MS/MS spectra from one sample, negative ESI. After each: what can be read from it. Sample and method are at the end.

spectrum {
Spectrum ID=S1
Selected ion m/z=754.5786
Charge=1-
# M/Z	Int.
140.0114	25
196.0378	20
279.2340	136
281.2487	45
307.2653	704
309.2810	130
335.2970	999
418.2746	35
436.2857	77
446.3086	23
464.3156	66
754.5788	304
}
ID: Ion formula C43H81NO7P-; adduct and structure open. Likely class: Glycerophospholipids. It comes off at 775 s. CE 25.
Peak formulas, by exact mass: m/z 279.2340 C18H31O2- | m/z 281.2487 C18H33O2- | m/z 307.2653 C20H35O2- | m/z 309.2810 C20H37O2- | m/z 335.2970 C22H39O2- | m/z 436.2857 C21H43NO6P- | m/z 464.3156 C23H47NO6P- | m/z 754.5788 C43H81NO7P- precursor

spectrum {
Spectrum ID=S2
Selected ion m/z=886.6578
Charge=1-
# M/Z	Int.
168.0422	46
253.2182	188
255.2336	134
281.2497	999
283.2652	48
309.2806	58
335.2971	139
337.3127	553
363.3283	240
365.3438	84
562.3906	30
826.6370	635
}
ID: phosphatidylcholine; PC 18:1_22:1; C48H92NO8P; [M+HCOO]-. Chain lengths come from the fragments; sn-positions and double-bond positions are open. It comes off at 773 s. CE 25.
Peak formulas, by exact mass: m/z 253.2182 C16H29O2- | m/z 255.2336 C16H31O2- | m/z 281.2497 C18H33O2- | m/z 283.2652 C18H35O2- | m/z 309.2806 C20H37O2- | m/z 335.2971 C22H39O2- | m/z 337.3127 C22H41O2- | m/z 363.3283 C24H43O2- | m/z 365.3438 C24H45O2- | m/z 826.6370 C47H89NO8P- (loss of C2H4O2)

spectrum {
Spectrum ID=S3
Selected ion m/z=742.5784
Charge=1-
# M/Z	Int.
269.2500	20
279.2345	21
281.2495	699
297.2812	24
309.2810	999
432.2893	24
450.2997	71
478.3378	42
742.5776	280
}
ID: Likely formula C42H82NO7P ([M-H]-, ion C42H81NO7P-). Likely class: Glycerophospholipids. It comes off at 772 s. CE 25.
Peak formulas, by exact mass: m/z 281.2495 C18H33O2- | m/z 309.2810 C20H37O2- | m/z 450.2997 C22H45NO6P- | m/z 742.5776 C42H81NO7P- precursor

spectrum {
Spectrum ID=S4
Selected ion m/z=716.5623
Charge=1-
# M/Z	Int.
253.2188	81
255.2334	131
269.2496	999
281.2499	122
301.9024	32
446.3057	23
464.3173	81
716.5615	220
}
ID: Ion formula C40H79NO7P-; adduct and structure open. Likely class: Glycerophospholipids. It comes off at 767 s. CE 25.
Peak formulas, by exact mass: m/z 253.2188 C16H29O2- | m/z 255.2334 C16H31O2- | m/z 269.2496 C17H33O2- | m/z 281.2499 C18H33O2- | m/z 464.3173 C23H47NO6P- | m/z 716.5615 C40H79NO7P- precursor

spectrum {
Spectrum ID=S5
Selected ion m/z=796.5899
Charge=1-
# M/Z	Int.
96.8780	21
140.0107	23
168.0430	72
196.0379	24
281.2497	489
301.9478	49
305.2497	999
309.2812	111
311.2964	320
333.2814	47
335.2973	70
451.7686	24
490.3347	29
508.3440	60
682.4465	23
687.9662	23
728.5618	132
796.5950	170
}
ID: [M-H]- of PE 20:0_20:3, C45H84NO8P (rule-based lipid annotation). It comes off at 773 s. CE 25.
Peak formulas, by exact mass: m/z 168.0430 C4H11NO4P- | m/z 281.2497 C18H33O2- | m/z 305.2497 C20H33O2- | m/z 309.2812 C20H37O2- | m/z 311.2964 C20H39O2- | m/z 333.2814 C22H37O2- | m/z 335.2973 C22H39O2- | m/z 728.5618 C41H79NO7P- (loss of C4H4O) | m/z 796.5950 C45H83NO8P- precursor

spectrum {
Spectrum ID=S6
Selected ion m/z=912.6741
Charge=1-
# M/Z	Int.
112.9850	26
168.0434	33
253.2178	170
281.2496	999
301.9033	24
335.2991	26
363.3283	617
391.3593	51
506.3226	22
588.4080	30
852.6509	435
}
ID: Fragments are those of a phosphatidylcholine. Mass fits PC 18:1_24:2, C50H94NO8P, as [M+HCOO]-. Chain lengths come from the fragments; sn-positions and double-bond positions are open. It comes off at 769 s. CE 25.
Peak formulas, by exact mass: m/z 253.2178 C16H29O2- | m/z 281.2496 C18H33O2- | m/z 363.3283 C24H43O2- | m/z 391.3593 C26H47O2- | m/z 852.6509 C49H91NO8P- (loss of C2H4O2)

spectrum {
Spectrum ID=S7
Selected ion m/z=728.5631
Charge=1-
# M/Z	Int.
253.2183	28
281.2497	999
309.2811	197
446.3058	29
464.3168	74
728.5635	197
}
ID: Likely formula C41H80NO7P ([M-H]-, ion C41H79NO7P-). Likely class: Glycerophospholipids. It comes off at 771 s. CE 25.
Peak formulas, by exact mass: m/z 281.2497 C18H33O2- | m/z 309.2811 C20H37O2- | m/z 464.3168 C23H47NO6P- | m/z 728.5635 C41H79NO7P- precursor

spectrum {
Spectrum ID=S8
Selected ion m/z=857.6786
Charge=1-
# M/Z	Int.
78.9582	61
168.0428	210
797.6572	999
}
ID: Lipid SM 42:2;O2 (C47H93N2O6P, [M+HCOO]-); chains and positions are not fixed. It comes off at 770 s. CE 25.
Peak formulas, by exact mass: m/z 168.0428 C4H11NO4P- | m/z 797.6572 C46H90N2O6P- (loss of C2H4O2)

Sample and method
Species: Homo sapiens
Acquired on: ABI Sciex 6600 TripleTOF
Study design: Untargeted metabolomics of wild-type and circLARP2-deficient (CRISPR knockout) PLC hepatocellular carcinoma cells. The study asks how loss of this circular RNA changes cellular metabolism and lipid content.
Genotype: circLARP2 knockout
Strain: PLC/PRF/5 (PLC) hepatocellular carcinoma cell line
Material: Cultured cells
Sample: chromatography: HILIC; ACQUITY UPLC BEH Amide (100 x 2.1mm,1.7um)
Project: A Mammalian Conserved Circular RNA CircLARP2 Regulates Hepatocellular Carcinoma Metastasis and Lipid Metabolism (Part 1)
